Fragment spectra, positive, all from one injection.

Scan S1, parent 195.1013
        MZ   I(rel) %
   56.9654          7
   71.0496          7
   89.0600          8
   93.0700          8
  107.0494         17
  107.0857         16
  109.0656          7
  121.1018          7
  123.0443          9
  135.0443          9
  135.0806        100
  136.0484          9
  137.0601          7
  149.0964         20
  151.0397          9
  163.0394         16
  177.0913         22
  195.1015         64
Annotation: C11H15O3+; most likely C11H14O3 as [M+H]+. No structure assigned. Eluted at 1.5 min.
Fragment ions: 71.0496: C4H7O+; 93.0700: C7H9+; 107.0494: C7H7O+; 107.0857: C8H11+; 109.0656: C7H9O+; 121.1018: C9H13+; 123.0443: C7H7O2+; 135.0443: C8H7O2+; 135.0806: C9H11O+; 137.0601: C8H9O2+; 149.0964: C10H13O+; 151.0397: C8H7O3+; 177.0913: C11H13O2+; 195.1015: precursor

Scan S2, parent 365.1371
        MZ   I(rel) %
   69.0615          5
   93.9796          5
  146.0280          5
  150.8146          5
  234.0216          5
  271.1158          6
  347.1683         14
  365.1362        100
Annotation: No confident match or formula. Eluted at 1.6 min.

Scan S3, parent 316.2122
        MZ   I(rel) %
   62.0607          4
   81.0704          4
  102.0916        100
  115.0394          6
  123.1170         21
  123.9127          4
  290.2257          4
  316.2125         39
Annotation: C16H30NO5+; most likely C16H29NO5 as [M+H]+. No structure assigned. Likely class: Fatty Acyls. Eluted at 1.7 min.
Possible structures for C16H29NO5 [M+H]+ (probability): COC(=O)CCC(=O)OCCN1C(C)(C)CC(O)CC1(C)C: 11%; CC1(C)CC(OC(=O)CCCC(=O)O)CC(C)(C)N1CCO (in silico): 3%; COC(=O)CCC(=O)OC1CC(C)(C)N(CCO)C(C)(C)C1 (in silico): 3%; not listed: 83%
Fragment ions: 62.0607: C2H8NO+; 81.0704: C6H9+; 102.0916: C5H12NO+; 115.0394: C5H7O3+; 123.1170: C9H15+; 316.2125: precursor

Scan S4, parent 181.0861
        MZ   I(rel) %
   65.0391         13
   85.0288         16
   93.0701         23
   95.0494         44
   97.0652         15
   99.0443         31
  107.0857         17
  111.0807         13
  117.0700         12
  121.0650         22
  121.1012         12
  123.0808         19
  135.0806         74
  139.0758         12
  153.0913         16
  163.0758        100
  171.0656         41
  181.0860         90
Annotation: Ion formula C10H13O3+; adduct and structure open. Eluted at 1.9 min.
Fragment ions: 65.0391: C5H5+; 85.0288: C4H5O2+; 93.0701: C7H9+; 95.0494: C6H7O+; 97.0652: C6H9O+; 99.0443: C5H7O2+; 107.0857: C8H11+; 111.0807: C7H11O+; 117.0700: C9H9+; 121.0650: C8H9O+; 123.0808: C8H11O+; 135.0806: C9H11O+; 139.0758: C8H11O2+; 153.0913: C9H13O2+; 163.0758: C10H11O2+; 181.0860: precursor

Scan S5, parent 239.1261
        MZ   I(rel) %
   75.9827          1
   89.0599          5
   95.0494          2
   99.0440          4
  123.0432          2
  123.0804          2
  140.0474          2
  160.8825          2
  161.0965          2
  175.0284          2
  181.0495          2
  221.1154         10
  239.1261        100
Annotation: C11H20NaO4+; most likely C11H20O4 as [M+Na]+. No structure assigned. Eluted at 1.9 min.
Fragment ions: 89.0599: C4H9O2+; 95.0494: C6H7O+; 99.0440: C5H7O2+; 123.0804: C8H11O+; 161.0965: C11H13O+; 221.1154: C11H18NaO3+; 239.1261: precursor

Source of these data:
Sample origin: Homo sapiens
Instrument: Q Exactive
Preparation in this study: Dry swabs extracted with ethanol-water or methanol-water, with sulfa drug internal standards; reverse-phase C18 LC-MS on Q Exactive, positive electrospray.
Sample metadata: material: skin swab; extract: ethanol-water (1:1); time: day 8; clinical group: Staphylococcus aureus device infection; treatment: bacteriophage therapy with antibiotics; method: C18 reverse phase, positive ESI, Q Exactive
Study: Bacteriophage
Tags: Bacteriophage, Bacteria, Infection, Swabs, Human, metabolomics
